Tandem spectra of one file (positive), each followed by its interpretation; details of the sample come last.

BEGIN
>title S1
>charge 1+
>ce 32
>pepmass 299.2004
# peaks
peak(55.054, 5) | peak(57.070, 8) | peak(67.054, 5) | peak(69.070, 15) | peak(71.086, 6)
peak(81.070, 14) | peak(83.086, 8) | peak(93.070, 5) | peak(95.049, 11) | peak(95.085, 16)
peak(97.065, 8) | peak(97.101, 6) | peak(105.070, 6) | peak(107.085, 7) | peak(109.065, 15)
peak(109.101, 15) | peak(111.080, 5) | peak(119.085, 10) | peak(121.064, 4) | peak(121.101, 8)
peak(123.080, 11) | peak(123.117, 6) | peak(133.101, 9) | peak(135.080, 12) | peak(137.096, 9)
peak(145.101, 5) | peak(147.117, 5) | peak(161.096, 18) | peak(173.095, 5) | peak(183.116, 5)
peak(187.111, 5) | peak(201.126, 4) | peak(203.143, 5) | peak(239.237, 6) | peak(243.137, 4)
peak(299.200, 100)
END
Composition C20H27O2+; not identified further. Estimated probability 1.00. Retention time: 453 s.

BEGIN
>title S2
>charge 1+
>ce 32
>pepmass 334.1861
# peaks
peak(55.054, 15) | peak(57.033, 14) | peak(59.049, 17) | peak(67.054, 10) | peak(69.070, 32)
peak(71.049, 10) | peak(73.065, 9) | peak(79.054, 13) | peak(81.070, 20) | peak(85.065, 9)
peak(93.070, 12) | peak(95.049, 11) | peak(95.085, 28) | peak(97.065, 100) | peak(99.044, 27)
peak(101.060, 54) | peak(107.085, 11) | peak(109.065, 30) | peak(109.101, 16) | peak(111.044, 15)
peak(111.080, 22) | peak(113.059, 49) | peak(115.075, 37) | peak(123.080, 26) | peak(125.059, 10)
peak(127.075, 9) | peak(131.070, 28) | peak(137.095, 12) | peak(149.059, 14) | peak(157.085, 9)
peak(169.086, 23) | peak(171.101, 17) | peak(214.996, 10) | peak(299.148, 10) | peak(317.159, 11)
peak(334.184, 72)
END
C15H28NO7+; most likely C15H24O7 as [M+NH4]+. No structure assigned. Estimated probability 0.90. Retention time: 454 s.

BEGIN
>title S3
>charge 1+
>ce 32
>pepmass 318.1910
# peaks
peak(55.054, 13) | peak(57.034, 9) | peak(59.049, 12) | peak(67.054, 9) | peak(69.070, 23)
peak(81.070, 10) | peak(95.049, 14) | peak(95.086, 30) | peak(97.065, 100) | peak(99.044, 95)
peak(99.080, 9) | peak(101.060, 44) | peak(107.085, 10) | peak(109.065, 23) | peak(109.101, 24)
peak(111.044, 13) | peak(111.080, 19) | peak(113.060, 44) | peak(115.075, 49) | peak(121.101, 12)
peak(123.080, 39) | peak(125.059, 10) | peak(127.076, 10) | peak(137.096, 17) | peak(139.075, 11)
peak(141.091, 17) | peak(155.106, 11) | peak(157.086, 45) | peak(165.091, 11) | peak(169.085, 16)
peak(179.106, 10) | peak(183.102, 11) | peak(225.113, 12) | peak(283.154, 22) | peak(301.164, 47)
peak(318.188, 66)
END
No annotation. Retention time: 454 s.

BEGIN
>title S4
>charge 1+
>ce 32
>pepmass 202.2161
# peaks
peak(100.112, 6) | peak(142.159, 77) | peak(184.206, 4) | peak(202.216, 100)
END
C12H28NO+; most likely C12H27NO as [M+H]+. No structure assigned. Estimated probability 0.96. Retention time: 454 s.
Chance of each structure for C12H27NO [M+H]+: 4-(dibutylamino)butan-2-ol, CCCCN(CCCC)CCC(C)O (in silico): 16%; none of these: 84%

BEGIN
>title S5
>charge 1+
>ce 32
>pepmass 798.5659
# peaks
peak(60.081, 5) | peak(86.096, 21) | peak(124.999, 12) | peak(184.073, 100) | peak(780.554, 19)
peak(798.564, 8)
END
[M+H]+ of PC 36:4;O, C44H80NO9P. Estimated probability 0.93. Retention time: 455 s.

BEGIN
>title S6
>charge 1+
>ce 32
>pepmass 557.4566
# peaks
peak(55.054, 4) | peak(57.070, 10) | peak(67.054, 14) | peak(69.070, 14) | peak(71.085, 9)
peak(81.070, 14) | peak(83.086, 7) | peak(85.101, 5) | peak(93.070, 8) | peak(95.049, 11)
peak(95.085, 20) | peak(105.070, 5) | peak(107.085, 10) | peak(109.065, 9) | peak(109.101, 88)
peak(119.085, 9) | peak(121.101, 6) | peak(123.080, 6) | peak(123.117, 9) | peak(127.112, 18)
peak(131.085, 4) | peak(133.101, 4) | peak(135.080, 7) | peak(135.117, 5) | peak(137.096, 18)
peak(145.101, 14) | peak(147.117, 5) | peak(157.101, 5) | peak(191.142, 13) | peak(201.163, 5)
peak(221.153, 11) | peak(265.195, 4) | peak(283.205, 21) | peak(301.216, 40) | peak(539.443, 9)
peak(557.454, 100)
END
Composition C36H61O4+; not identified further. Estimated probability 0.96. Retention time: 456 s.

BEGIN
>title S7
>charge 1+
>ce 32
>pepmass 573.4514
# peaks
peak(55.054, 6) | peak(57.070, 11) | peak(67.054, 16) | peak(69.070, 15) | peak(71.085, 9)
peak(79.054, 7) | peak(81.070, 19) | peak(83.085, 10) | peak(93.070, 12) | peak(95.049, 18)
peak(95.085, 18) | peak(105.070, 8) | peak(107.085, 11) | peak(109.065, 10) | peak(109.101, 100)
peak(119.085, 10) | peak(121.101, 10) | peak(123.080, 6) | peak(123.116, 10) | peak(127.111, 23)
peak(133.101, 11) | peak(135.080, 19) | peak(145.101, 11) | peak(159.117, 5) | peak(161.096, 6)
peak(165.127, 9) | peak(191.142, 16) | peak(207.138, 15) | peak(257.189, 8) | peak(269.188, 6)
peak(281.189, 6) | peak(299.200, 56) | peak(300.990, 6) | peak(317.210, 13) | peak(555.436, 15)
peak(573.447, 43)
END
Composition C36H61O5+; not identified further. Estimated probability 0.94. Retention time: 456 s.

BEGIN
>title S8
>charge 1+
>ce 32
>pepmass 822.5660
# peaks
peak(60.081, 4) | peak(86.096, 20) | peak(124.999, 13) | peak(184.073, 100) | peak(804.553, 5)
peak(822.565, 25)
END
C46H81NO9P+; most likely C46H80NO9P as [M+H]+. No structure assigned. Estimated probability 0.91. Retention time: 457 s.

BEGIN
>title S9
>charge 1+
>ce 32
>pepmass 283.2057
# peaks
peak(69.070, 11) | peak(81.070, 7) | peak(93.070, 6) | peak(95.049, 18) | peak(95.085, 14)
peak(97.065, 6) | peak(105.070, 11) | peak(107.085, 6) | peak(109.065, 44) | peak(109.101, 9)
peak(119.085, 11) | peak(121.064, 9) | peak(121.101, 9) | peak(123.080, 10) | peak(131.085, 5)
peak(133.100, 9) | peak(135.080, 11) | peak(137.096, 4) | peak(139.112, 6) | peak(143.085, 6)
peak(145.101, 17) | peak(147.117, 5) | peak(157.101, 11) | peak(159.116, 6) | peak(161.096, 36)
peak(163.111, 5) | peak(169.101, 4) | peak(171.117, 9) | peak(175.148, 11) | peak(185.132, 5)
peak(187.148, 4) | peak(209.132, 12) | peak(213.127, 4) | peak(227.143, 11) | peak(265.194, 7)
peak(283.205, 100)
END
Composition C20H27O+; not identified further. Estimated probability 1.00. Retention time: 458 s.

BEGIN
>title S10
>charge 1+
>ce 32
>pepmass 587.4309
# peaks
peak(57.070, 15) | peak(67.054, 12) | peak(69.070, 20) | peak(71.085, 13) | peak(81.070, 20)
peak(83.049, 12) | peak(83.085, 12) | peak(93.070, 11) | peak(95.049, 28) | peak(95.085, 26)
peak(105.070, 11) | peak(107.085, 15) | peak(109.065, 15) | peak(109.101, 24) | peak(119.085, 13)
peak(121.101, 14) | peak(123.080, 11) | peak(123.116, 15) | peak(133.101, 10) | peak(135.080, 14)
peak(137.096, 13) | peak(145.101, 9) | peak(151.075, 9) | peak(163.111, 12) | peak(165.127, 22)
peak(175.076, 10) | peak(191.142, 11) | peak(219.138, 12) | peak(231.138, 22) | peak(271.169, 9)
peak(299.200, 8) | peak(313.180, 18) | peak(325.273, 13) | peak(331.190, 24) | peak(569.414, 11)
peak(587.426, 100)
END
Composition C36H59O6+; not identified further. Estimated probability 0.92. Retention time: 458 s.

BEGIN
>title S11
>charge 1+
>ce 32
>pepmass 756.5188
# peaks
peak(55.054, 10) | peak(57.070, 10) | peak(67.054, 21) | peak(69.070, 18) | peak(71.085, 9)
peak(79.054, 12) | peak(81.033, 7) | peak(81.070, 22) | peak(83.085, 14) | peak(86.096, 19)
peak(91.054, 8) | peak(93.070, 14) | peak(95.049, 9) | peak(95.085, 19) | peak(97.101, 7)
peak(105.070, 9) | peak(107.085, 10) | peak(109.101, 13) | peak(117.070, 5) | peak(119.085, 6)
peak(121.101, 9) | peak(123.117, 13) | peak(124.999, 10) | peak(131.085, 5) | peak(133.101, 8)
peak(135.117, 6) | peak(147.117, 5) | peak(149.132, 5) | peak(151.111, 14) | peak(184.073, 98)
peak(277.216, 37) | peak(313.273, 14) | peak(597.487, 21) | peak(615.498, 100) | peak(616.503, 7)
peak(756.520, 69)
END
Composition C41H75NO9P+; not identified further. This ion alone may not settle the call. Estimated probability 0.92. Retention time: 460 s.

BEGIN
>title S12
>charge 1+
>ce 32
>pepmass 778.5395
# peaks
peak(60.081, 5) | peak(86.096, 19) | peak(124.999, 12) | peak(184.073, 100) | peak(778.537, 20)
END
[M+H]+ of PC 36:6, C44H76NO8P (rule-based lipid annotation). Only the total of carbons and double bonds is known. Retention time: 463 s.

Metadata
Sample origin: Mus musculus
Acquired on: Thermo Q Exactive HF hybrid Orbitrap
Sample: material: liver; medium: standard chow diet
Title: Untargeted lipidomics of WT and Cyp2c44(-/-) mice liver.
